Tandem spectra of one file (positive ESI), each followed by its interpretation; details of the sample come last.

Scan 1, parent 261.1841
67.0545/6 "C5H7+ (C12H18O2 lost)"
93.0696/8 "C7H9+ (C10H16O2 lost)"
95.0853/27 "C7H11+ (C10H14O2 lost)"
101.0595/9 "C5H9O2+ (C12H16 lost)"
105.0696/8 "C8H9+ (C9H16O2 lost)"
107.0856/21 "C8H11+ (C9H14O2 lost)"
119.0853/27 "C9H11+ (C8H14O2 lost)"
121.1010/7 "C9H13+ (C8H12O2 lost)"
133.1008/26 "C10H13+ (C7H12O2 lost)"
145.1006/8 "C11H13+ (C6H12O2 lost)"
147.1161/25 "C11H15+ (C6H10O2 lost)"
161.1331/10 "C12H17+ (C5H8O2 lost)"
167.1075/6
201.1640/30 "C15H21+ (C2H4O2 lost)"
215.1788/8 "C16H23+ (CH2O2 lost)"
225.1637/11 "C17H21+ (2 H2O lost)"
243.1734/20 "C17H23O+ (H2O lost)"
261.1841/100 "precursor"
Interpretation: The ion is C17H25O2+. Elutes at 5.2 min.

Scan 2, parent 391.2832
81.0699/17 "C6H9+"
95.0854/15 "C7H11+"
105.0696/28 "C8H9+"
121.1012/13 "C9H13+"
133.1009/29 "C10H13+"
135.1165/15 "C10H15+"
145.1010/19 "C11H13+"
147.1165/16 "C11H15+"
159.1166/72 "C12H15+"
161.1322/19 "C12H17+"
173.1320/20 "C13H17+"
199.1478/16 "C15H19+ (C9H20O4 lost)"
213.1630/13 "C16H21+ (C8H18O4 lost)"
337.2517/19 "C24H33O+ (3 H2O lost)"
355.2622/100 "C24H35O2+ (2 H2O lost)"
356.2650/15
373.2730/84 "C24H37O3+ (H2O lost)"
374.2777/16
Interpretation: Likely formula C24H38O4 ([M+H]+, ion C24H39O4+). Class: Steroids and steroid derivatives. Elutes at 5.2 min.
Candidates for C24H38O4 [M+H]+, with the chance of each: CC(CCC(=O)O)C1CCC2C3CC(=O)C4CC(O)CCC4(C)C3CCC12C (0.09); 3beta,7beta-Dihydroxychol-5-en-24-oic Acid, CC(CCC(=O)O)C1CCC2C3C(O)C=C4CC(O)CCC4(C)C3CCC12C (0.05); none of these (0.86)

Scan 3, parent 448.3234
75.0264/100 "C3H7S+"
81.0700/9 "C6H9+"
92.0528/26 "C3H10NS+"
107.0855/5 "C8H11+"
133.1013/6 "C10H13+"
135.1168/7 "C10H15+"
147.1167/6 "C11H15+"
159.1170/5 "C12H15+"
161.1324/13 "C12H17+"
174.0944/10 "C8H16NOS+"
175.1480/8 "C13H19+"
201.1633/8 "C15H21+"
215.1793/5 "C16H23+"
321.2575/10 "C24H33+ (C3H13NO2S lost)"
339.2681/14 "C24H35O+ (C3H11NOS lost)"
430.3130/50 "C27H44NOS+ (H2O lost)"
431.3160/7
448.3236/19 "precursor"
Interpretation: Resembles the [M+H-H2O]+ spectrum of Met-HDCA (CSCCC(NC(=O)CCC(C)C1CCC2C3CC(O)C4CC(O)CCC4(C)C3CCC12C)C(=O)O, m/z 506.3299); the precursor differs by -C2H2O2. (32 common, 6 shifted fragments) That gives C27H46NO2S+. The formula is firmer than the structure. Elutes at 5.3 min.

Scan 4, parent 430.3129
75.0265/100 "C3H7S+"
81.0699/15 "C6H9+"
92.0527/31 "C3H10NS+"
93.0698/7 "C7H9+"
95.0857/6 "C7H11+"
107.0856/6 "C8H11+"
133.1014/6 "C10H13+"
147.1167/8 "C11H15+"
149.1323/6 "C11H17+"
159.1169/6 "C12H15+"
161.1318/11 "C12H17+"
174.0950/9 "C8H16NOS+"
175.1475/9 "C13H19+"
201.1634/14 "C15H21+"
215.1790/10 "C16H23+"
321.2573/7 "C24H33+ (C3H11NOS lost)"
339.2686/14 "C24H35O+ (C3H9NS lost)"
430.3127/40 "precursor"
Interpretation: Best ion formula, uncertain: C27H44NOS+. Elutes at 5.3 min.

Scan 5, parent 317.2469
81.0700/19 "C6H9+"
93.0698/27 "C7H9+"
95.0853/31 "C7H11+"
107.0853/29 "C8H11+"
109.1010/21 "C8H13+"
119.0856/10 "C9H11+ (C12H22O2 lost)"
121.1008/35 "C9H13+ (C12H20O2 lost)"
133.1008/14 "C10H13+ (C11H20O2 lost)"
135.1165/20 "C10H15+ (C11H18O2 lost)"
147.1164/16 "C11H15+ (C10H18O2 lost)"
149.1323/100 "C11H17+ (C10H16O2 lost)"
161.1327/10 "C12H17+ (C9H16O2 lost)"
163.1480/16 "C12H19+ (C9H14O2 lost)"
177.1638/15 "C13H21+ (C8H12O2 lost)"
189.1633/15 "C14H21+ (C7H12O2 lost)"
257.2263/23 "C19H29+ (C2H4O2 lost)"
299.2362/14 "C21H31O+ (H2O lost)"
317.2468/62 "precursor"
Interpretation: The ion is C21H33O2+. Elutes at 5.3 min.

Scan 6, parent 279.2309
67.0544/51 "C5H7+"
69.0701/24 "C5H9+"
81.0699/98 "C6H9+ (C12H22O2 lost)"
83.0854/9 "C6H11+ (C12H20O2 lost)"
93.0698/30 "C7H9+ (C11H22O2 lost)"
95.0853/95 "C7H11+ (C11H20O2 lost)"
97.1008/9 "C7H13+ (C11H18O2 lost)"
107.0854/22 "C8H11+ (C10H20O2 lost)"
109.1009/66 "C8H13+ (C10H18O2 lost)"
121.1007/26 "C9H13+ (C9H18O2 lost)"
123.1169/28 "C9H15+ (C9H16O2 lost)"
135.1165/27 "C10H15+ (C8H16O2 lost)"
145.1006/10 "C11H13+ (C7H18O2 lost)"
147.1169/9 "C11H15+ (C7H16O2 lost)"
149.1324/11 "C11H17+ (C7H14O2 lost)"
161.1320/10 "C12H17+ (C6H14O2 lost)"
261.2206/32 "C18H29O+ (H2O lost)"
279.2321/100 "precursor"
Interpretation: The ion is C18H31O2+. Class: Fatty Acyls. Elutes at 5.3 min.

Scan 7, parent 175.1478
67.0545/4 "C5H7+ (C8H12 lost)"
69.0702/2 "C5H9+ (C8H10 lost)"
81.0700/18 "C6H9+ (C7H10 lost)"
91.0543/5 "C7H7+ (C6H12 lost)"
93.0696/6 "C7H9+ (C6H10 lost)"
95.0853/14 "C7H11+ (C6H8 lost)"
98.9844/4
105.0698/15 "C8H9+ (C5H10 lost)"
109.1012/4 "C8H13+ (C5H6 lost)"
119.0855/40 "C9H11+ (C4H8 lost)"
131.0851/3 "C10H11+ (C3H8 lost)"
133.1008/32 "C10H13+ (C3H6 lost)"
133.9272/4
147.1170/22 "C11H15+ (C2H4 lost)"
151.9373/18
175.1478/100 "precursor"
Interpretation: The ion is C13H19+. Elutes at 5.3 min.

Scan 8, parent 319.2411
81.0699/5 "C6H9+"
92.0873/3
95.0853/12 "C7H11+"
107.0853/3 "C8H11+"
119.0854/3 "C9H11+"
155.0857/3 "C12H11+ (C12H20 lost)"
171.1170/6 "C13H15+ (C11H16 lost)"
208.1054/3
209.1326/14 "C16H17+ (C8H14 lost)"
211.1485/11 "C16H19+ (C8H12 lost)"
223.1468/10 "C17H19+ (C7H12 lost)"
227.1785/4 "C17H23+ (C7H8 lost)"
237.1631/6 "C18H21+ (C6H10 lost)"
239.8756/3
251.1788/6 "C19H23+ (C5H8 lost)"
263.1776/5
277.1933/3
319.2417/100 "precursor"
Interpretation: The ion is C24H31+. Elutes at 5.4 min.

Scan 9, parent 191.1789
69.0701/16 "C5H9+ (C9H14 lost)"
79.0543/3 "C6H7+ (C8H16 lost)"
81.0698/10 "C6H9+ (C8H14 lost)"
83.0853/6 "C6H11+ (C8H12 lost)"
93.0698/17 "C7H9+ (C7H14 lost)"
95.0854/41 "C7H11+ (C7H12 lost)"
97.1010/9 "C7H13+ (C7H10 lost)"
107.0855/32 "C8H11+ (C6H12 lost)"
109.1011/32 "C8H13+ (C6H10 lost)"
121.1009/57 "C9H13+ (C5H10 lost)"
123.1166/8 "C9H15+ (C5H8 lost)"
131.0854/6
135.1166/47 "C10H15+ (C4H8 lost)"
148.1115/11
149.1320/19 "C11H17+ (C3H6 lost)"
163.1480/3 "C12H19+ (C2H4 lost)"
173.1316/3
191.1791/100 "precursor"
Interpretation: The ion is C14H23+. Elutes at 5.4 min.

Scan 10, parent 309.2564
81.0699/5 "C6H9+"
93.0698/4 "C7H9+"
95.0853/6 "C7H11+"
105.0697/4 "C8H9+"
107.0854/7 "C8H11+"
109.1011/4 "C8H13+"
121.1007/4 "C9H13+ (C14H20 lost)"
145.1009/48 "C11H13+ (C12H20 lost)"
147.1164/8 "C11H15+ (C12H18 lost)"
149.1323/21 "C11H17+ (C12H16 lost)"
159.1167/6 "C12H15+ (C11H18 lost)"
161.1322/7 "C12H17+ (C11H16 lost)"
199.1476/9 "C15H19+ (C8H14 lost)"
201.1633/10 "C15H21+ (C8H12 lost)"
213.1633/8 "C16H21+ (C7H12 lost)"
215.1791/11 "C16H23+ (C7H10 lost)"
227.1789/7 "C17H23+ (C6H10 lost)"
309.2567/100 "precursor"
Interpretation: The ion is C23H33+. Possibly formed in the source. Elutes at 5.4 min.

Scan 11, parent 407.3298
81.0700/12 "C6H9+"
95.0855/47 "C7H11+"
107.0853/37 "C8H11+"
119.0850/29 "C9H11+"
121.1010/34 "C9H13+"
133.1010/29 "C10H13+"
147.1169/30 "C11H15+"
149.1322/14 "C11H17+"
159.1166/39 "C12H15+"
173.1322/24 "C13H17+"
175.1477/22 "C13H19+"
187.1482/14 "C14H19+"
189.1640/11 "C14H21+"
199.1477/14 "C15H19+"
201.1633/14 "C15H21+"
213.1638/12 "C16H21+ (C13H22O lost)"
241.1944/11 "C18H25+ (C11H18O lost)"
407.3300/100 "precursor"
Interpretation: The ion is C29H43O+. Elutes at 5.4 min.

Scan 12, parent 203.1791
69.0700/4 "C5H9+ (C10H14 lost)"
81.0699/6 "C6H9+ (C9H14 lost)"
93.0698/3 "C7H9+ (C8H14 lost)"
95.0854/27 "C7H11+ (C8H12 lost)"
105.0699/20 "C8H9+ (C7H14 lost)"
107.0850/10 "C8H11+ (C7H12 lost)"
109.1013/21 "C8H13+ (C7H10 lost)"
111.9681/4
117.1341/3
119.0854/63 "C9H11+ (C6H12 lost)"
121.1009/7 "C9H13+ (C6H10 lost)"
133.1010/39 "C10H13+ (C5H10 lost)"
147.1165/43 "C11H15+ (C4H8 lost)"
161.1325/17 "C12H17+ (C3H6 lost)"
174.7852/3
175.1480/4 "C13H19+ (C2H4 lost)"
203.1792/100 "precursor"
Interpretation: The ion is C15H23+. Elutes at 5.6 min.

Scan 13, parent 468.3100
60.0811/6 "C3H10N+"
86.0963/20 "C5H12N+"
104.1068/88 "C5H14NO+"
124.9997/5 "C2H6O4P+"
184.0729/100 "C5H15NO4P+"
450.2977/6 "C22H45NO6P+ (H2O lost)"
468.3075/10 "precursor"
Interpretation: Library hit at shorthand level: LPC 14:0 | C22H47NO7P | [M]+. (lysophosphatidylcholine). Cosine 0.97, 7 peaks. Elutes at 5.6 min.

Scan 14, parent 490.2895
86.0963/20 "C5H12N+"
104.1068/100 "C5H14NO+"
146.9815/14 "C2H5NaO4P+"
285.2419/11 "C17H33O3+"
431.2156/39 "C19H37NaO7P+ (C3H9N lost)"
432.2151/4
490.2895/8 "precursor"
Interpretation: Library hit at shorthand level: LPC 14:0 | C22H46NO7P | [M+Na]+. (lysophosphatidylcholine). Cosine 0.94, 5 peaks. Elutes at 5.6 min.

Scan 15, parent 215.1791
81.0700/5 "C6H9+ (C10H14 lost)"
91.0543/2 "C7H7+ (C9H16 lost)"
93.0698/5 "C7H9+ (C9H14 lost)"
95.0854/9 "C7H11+ (C9H12 lost)"
105.0696/10 "C8H9+ (C8H14 lost)"
107.0853/9 "C8H11+ (C8H12 lost)"
109.1010/2 "C8H13+ (C8H10 lost)"
119.0854/9 "C9H11+ (C7H12 lost)"
121.1008/8 "C9H13+ (C7H10 lost)"
131.0855/4 "C10H11+ (C6H12 lost)"
133.1010/14 "C10H13+ (C6H10 lost)"
135.1166/2 "C10H15+ (C6H8 lost)"
145.1011/10 "C11H13+ (C5H10 lost)"
147.1165/5 "C11H15+ (C5H8 lost)"
159.1167/14 "C12H15+ (C4H8 lost)"
173.1324/8 "C13H17+ (C3H6 lost)"
187.1473/4 "C14H19+ (C2H4 lost)"
215.1792/100 "precursor"
Interpretation: The ion is C16H23+. Elutes at 5.7 min.

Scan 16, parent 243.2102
81.0699/12 "C6H9+ (C12H18 lost)"
93.0697/6 "C7H9+ (C11H18 lost)"
95.0854/17 "C7H11+ (C11H16 lost)"
105.0698/6 "C8H9+ (C10H18 lost)"
107.0854/9 "C8H11+ (C10H16 lost)"
109.1012/8 "C8H13+ (C10H14 lost)"
119.0853/5 "C9H11+ (C9H16 lost)"
121.1009/8 "C9H13+ (C9H14 lost)"
133.1009/11 "C10H13+ (C8H14 lost)"
135.1166/13 "C10H15+ (C8H12 lost)"
147.1166/16 "C11H15+ (C7H12 lost)"
149.1323/12 "C11H17+ (C7H10 lost)"
159.1166/6 "C12H15+ (C6H12 lost)"
161.1322/9 "C12H17+ (C6H10 lost)"
173.1323/7 "C13H17+ (C5H10 lost)"
187.1478/16 "C14H19+ (C4H8 lost)"
201.1630/6 "C15H21+ (C3H6 lost)"
243.2103/100 "precursor"
Interpretation: The ion is C18H27+. Elutes at 5.7 min.

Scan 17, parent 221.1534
81.0699/15 "C6H9+ (C8H12O2 lost)"
93.0697/17 "C7H9+ (C7H12O2 lost)"
95.0856/10 "C7H11+ (C7H10O2 lost)"
105.0697/15 "C8H9+ (C6H12O2 lost)"
107.0853/40 "C8H11+ (C6H10O2 lost)"
119.0854/21 "C9H11+ (C5H10O2 lost)"
121.1011/7 "C9H13+ (C5H8O2 lost)"
133.1009/13 "C10H13+ (C4H8O2 lost)"
147.0798/8 "C10H11O+ (C4H10O lost)"
147.1164/7 "C11H15+ (C3H6O2 lost)"
156.9693/13
159.1166/22 "C12H15+ (C2H6O2 lost)"
161.1322/100 "C12H17+ (C2H4O2 lost)"
165.0909/10 "C10H13O2+ (C4H8 lost)"
175.1474/16 "C13H19+ (CH2O2 lost)"
185.1324/22 "C14H17+ (2 H2O lost)"
203.1426/36 "C14H19O+ (H2O lost)"
221.1528/75 "precursor"
Interpretation: The ion is C14H21O2+. Elutes at 5.7 min.

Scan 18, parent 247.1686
81.0699/23 "C6H9+ (C10H14O2 lost)"
93.0698/13 "C7H9+ (C9H14O2 lost)"
95.0853/14 "C7H11+ (C9H12O2 lost)"
101.0596/13 "C5H9O2+ (C11H14 lost)"
105.0697/23 "C8H9+ (C8H14O2 lost)"
119.0853/34 "C9H11+ (C7H12O2 lost)"
131.0851/12 "C10H11+ (C6H12O2 lost)"
133.1010/42 "C10H13+ (C6H10O2 lost)"
145.1011/14 "C11H13+ (C5H10O2 lost)"
147.1164/17 "C11H15+ (C5H8O2 lost)"
159.1168/13 "C12H15+ (C4H8O2 lost)"
169.1012/11 "C13H13+ (C3H10O2 lost)"
185.1320/15 "C14H17+ (C2H6O2 lost)"
187.1478/62 "C14H19+ (C2H4O2 lost)"
201.1633/12 "C15H21+ (CH2O2 lost)"
211.1476/32 "C16H19+ (2 H2O lost)"
229.1582/29 "C16H21O+ (H2O lost)"
247.1686/100 "precursor"
Interpretation: The ion is C16H23O2+. Elutes at 5.7 min.

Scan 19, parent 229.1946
81.0699/7 "C6H9+ (C11H16 lost)"
93.0697/5 "C7H9+ (C10H16 lost)"
95.0854/9 "C7H11+ (C10H14 lost)"
105.0698/6 "C8H9+ (C9H16 lost)"
107.0854/7 "C8H11+ (C9H14 lost)"
109.1010/4 "C8H13+ (C9H12 lost)"
119.0853/8 "C9H11+ (C8H14 lost)"
121.1010/8 "C9H13+ (C8H12 lost)"
133.1009/10 "C10H13+ (C7H12 lost)"
135.1166/9 "C10H15+ (C7H10 lost)"
145.1010/6 "C11H13+ (C6H12 lost)"
147.1165/10 "C11H15+ (C6H10 lost)"
149.1323/4 "C11H17+ (C6H8 lost)"
159.1166/8 "C12H15+ (C5H10 lost)"
173.1322/12 "C13H17+ (C4H8 lost)"
187.1479/7 "C14H19+ (C3H6 lost)"
211.1479/4
229.1947/100 "precursor"
Interpretation: The ion is C17H25+. Elutes at 5.7 min.

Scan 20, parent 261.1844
81.0698/12 "C6H9+ (C11H16O2 lost)"
93.0699/9 "C7H9+ (C10H16O2 lost)"
95.0854/19 "C7H11+ (C10H14O2 lost)"
101.0595/10 "C5H9O2+ (C12H16 lost)"
105.0697/17 "C8H9+ (C9H16O2 lost)"
107.0854/13 "C8H11+ (C9H14O2 lost)"
119.0853/27 "C9H11+ (C8H14O2 lost)"
121.1008/10 "C9H13+ (C8H12O2 lost)"
133.1009/38 "C10H13+ (C7H12O2 lost)"
145.1009/11 "C11H13+ (C6H12O2 lost)"
147.1165/25 "C11H15+ (C6H10O2 lost)"
159.1164/10 "C12H15+ (C5H10O2 lost)"
161.1322/19 "C12H17+ (C5H8O2 lost)"
183.1168/12 "C14H15+ (C3H10O2 lost)"
201.1635/25 "C15H21+ (C2H4O2 lost)"
225.1640/19 "C17H21+ (2 H2O lost)"
243.1741/21 "C17H23O+ (H2O lost)"
261.1842/100 "precursor"
Interpretation: The ion is C17H25O2+. Possibly formed in the source. Elutes at 5.8 min.

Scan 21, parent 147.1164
55.0547/5 "C4H7+ (C7H8 lost)"
64.9275/8
67.0545/4 "C5H7+ (C6H8 lost)"
79.0543/4 "C6H7+ (C5H8 lost)"
81.0699/4 "C6H9+ (C5H6 lost)"
91.0541/24 "C7H7+ (C4H8 lost)"
93.0697/3 "C7H9+ (C4H6 lost)"
105.0697/66 "C8H9+ (C3H6 lost)"
105.9537/6
106.0730/4
119.0853/48 "C9H11+ (C2H4 lost)"
123.9641/40
124.0145/8
145.1008/4
147.1166/100 "precursor"
Interpretation: The ion is C11H15+. Elutes at 5.8 min.

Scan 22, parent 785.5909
81.0700/5 "C6H9+"
121.1012/5 "C9H13+"
135.1167/8 "C10H15+"
149.1323/4 "C11H17+"
161.1324/4 "C12H17+"
189.1637/4 "C14H21+"
195.1376/5 "C12H19O2+"
215.1794/8 "C16H23+"
321.2572/4 "C24H33+"
339.2678/16 "C24H35O+"
357.2782/100 "C24H37O2+"
358.2822/10
Interpretation: The ion is C48H81O8+. Class: Steroids and steroid derivatives. Elutes at 5.8 min.
Candidates for C24H40O4 [2M+H]+, with the chance of each: Deoxycholic acid, CC(CCC(=O)O)C1CCC2C3CCC4CC(O)CCC4(C)C3CC(O)C12C (0.30); ChenoDeoxyCholic acid, CC(CCC(=O)O)C1CCC2C3C(O)CC4CC(O)CCC4(C)C3CCC12C (0.13); Hyodeoxycholic acid, CC(CCC(=O)O)C1CCC2C3CC(O)C4CC(O)CCC4(C)C3CCC12C (0.05); CC(CCC(=O)O)C1CCC2C3CCC4CC(O)CCC4(C)C3C(O)CC12C (0.04); 1beta,3alpha-Dihydroxy-5beta-cholan-24-oic Acid, CC(CCC(=O)O)C1CCC2C3CCC4CC(O)CC(O)C4(C)C3CCC12C (0.03); none of these (0.45)

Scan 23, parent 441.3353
95.0854/28 "C7H11+"
107.0854/18 "C8H11+"
109.1011/16 "C8H13+"
119.0853/27 "C9H11+"
121.1009/26 "C9H13+"
145.1008/19 "C11H13+"
147.1166/15 "C11H15+"
173.1322/19 "C13H17+"
175.1478/15 "C13H19+"
177.1635/33 "C13H21+"
187.1478/72 "C14H19+"
189.1633/23 "C14H21+"
201.1634/28 "C15H21+"
203.1790/15 "C15H23+"
233.1532/100 "C15H21O2+"
247.1690/19 "C16H23O2+ (C13H22O lost)"
423.3248/15 "C29H43O2+ (H2O lost)"
441.3350/17 "precursor"
Interpretation: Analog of 3-Hydroxy-11-ursen-28,13-olide (CC1CCC23CCC4(C)C5(C)CCC6C(C)(C)C(O)CCC6(C)C5C=CC4(OC2=O)C3C1C); mass difference -14.0157, -CH2. (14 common, 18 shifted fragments) Formula C29H44O3, [M+H]+. The scaffold is a hypothesis. Elutes at 5.8 min.

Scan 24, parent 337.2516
81.0699/4 "C6H9+"
105.0693/3 "C8H9+"
107.0852/3 "C8H11+"
121.1009/11 "C9H13+"
159.1171/5 "C12H15+ (C12H18O lost)"
171.1166/5 "C13H15+ (C11H18O lost)"
199.1481/3 "C15H19+ (C9H14O lost)"
211.1478/4 "C16H19+ (C8H14O lost)"
213.1631/14 "C16H21+ (C8H12O lost)"
223.1471/4 "C17H19+ (C7H14O lost)"
225.1628/4 "C17H21+ (C7H12O lost)"
227.1431/4 "C16H19O+ (C8H14 lost)"
255.1745/3 "C18H23O+ (C6H10 lost)"
267.1729/3 "C19H23O+ (C5H10 lost)"
267.2104/3 "C20H27+ (C4H6O lost)"
281.1911/3
319.2413/23 "C24H31+ (H2O lost)"
337.2530/100 "precursor"
Interpretation: Best ion formula, uncertain: C24H33O+. Elutes at 5.8 min.

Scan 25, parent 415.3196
81.0696/6 "C6H9+"
95.0855/12 "C7H11+"
107.0853/10 "C8H11+"
109.1005/6 "C8H13+"
119.0852/32 "C9H11+"
121.1009/7 "C9H13+"
145.1008/12 "C11H13+"
147.1171/9 "C11H15+"
159.1158/11 "C12H15+"
161.1321/7 "C12H17+"
187.1478/6 "C14H19+"
213.1632/11 "C16H21+"
215.1786/8 "C16H23+"
241.1960/8
255.2097/11 "C19H27+ (C8H16O3 lost)"
303.2313/8 "C20H31O2+ (C7H12O lost)"
397.3099/100 "C27H41O2+ (H2O lost)"
415.3222/12 "precursor"
Interpretation: The ion is C27H43O3+. Class: Steroids and steroid derivatives. Elutes at 5.8 min.

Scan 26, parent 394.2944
95.0853/8 "C7H11+"
96.0442/100 "C5H6NO+"
394.2941/94 "precursor"
Interpretation: The ion is C23H40NO4+. This ion alone may not settle the call. Elutes at 5.9 min.

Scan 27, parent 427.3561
81.0698/22 "C6H9+"
95.0853/52 "C7H11+"
105.0700/25 "C8H9+"
107.0854/29 "C8H11+"
109.1009/37 "C8H13+"
119.0854/71 "C9H11+"
121.1010/33 "C9H13+"
133.1004/24 "C10H13+"
135.1165/26 "C10H15+"
147.1166/21 "C11H15+"
159.1169/31 "C12H15+"
161.1322/52 "C12H17+"
175.1479/25 "C13H19+"
189.1637/35 "C14H21+"
201.1634/70 "C15H21+"
219.1740/100 "C15H23O+"
233.1895/23 "C16H25O+ (C13H22O lost)"
427.3600/40 "precursor"
Interpretation: The ion is C29H47O2+. Class: Prenol lipids. Elutes at 5.9 min.

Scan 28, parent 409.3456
81.0698/23 "C6H9+"
95.0856/53 "C7H11+"
107.0854/32 "C8H11+"
109.1012/33 "C8H13+"
119.0852/35 "C9H11+"
121.1013/27 "C9H13+"
135.1170/26 "C10H15+"
145.1010/23 "C11H13+"
147.1164/24 "C11H15+"
149.1324/37 "C11H17+"
159.1165/23 "C12H15+"
161.1326/24 "C12H17+"
177.1636/26 "C13H21+"
187.1482/22 "C14H19+"
201.1639/45 "C15H21+"
203.1789/21 "C15H23+"
215.1790/20 "C16H23+ (C13H22O lost)"
409.3477/100 "precursor"
Interpretation: The ion is C29H45O+. Elutes at 5.9 min.

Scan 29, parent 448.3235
75.0264/100 "C3H7S+"
92.0528/27 "C3H10NS+"
121.1011/5 "C9H13+"
135.1169/5 "C10H15+"
161.1329/5 "C12H17+"
174.0950/6 "C8H16NOS+"
215.1794/7 "C16H23+"
321.2573/6 "C24H33+ (C3H13NO2S lost)"
339.2681/6 "C24H35O+ (C3H11NOS lost)"
430.3124/49 "C27H44NOS+ (H2O lost)"
431.3156/7
448.3241/5 "precursor"
Interpretation: Best ion formula, uncertain: C27H46NO2S+. Elutes at 5.9 min.
Candidates for C27H47NO3S [M+H-H2O]+, with the chance of each: CSCCNC(=O)CCC(C)C1CCC2C3C(O)CC4CC(O)CCC4(C)C3CCC12C (0.41); CSCCNC(=O)CCC(C)C1CCC2C3CCC4CC(O)CCC4(C)C3CC(O)C12C (0.05); none of these (0.54)

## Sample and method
Source: Rattus
Instrument: Q Exactive
Preparation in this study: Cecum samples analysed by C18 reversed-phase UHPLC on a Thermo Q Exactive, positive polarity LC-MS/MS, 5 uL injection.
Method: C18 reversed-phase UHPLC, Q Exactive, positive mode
Material: cecum
Data set: SEED - Rat Cecum
Keywords: SEED, CMI, rat, cecum
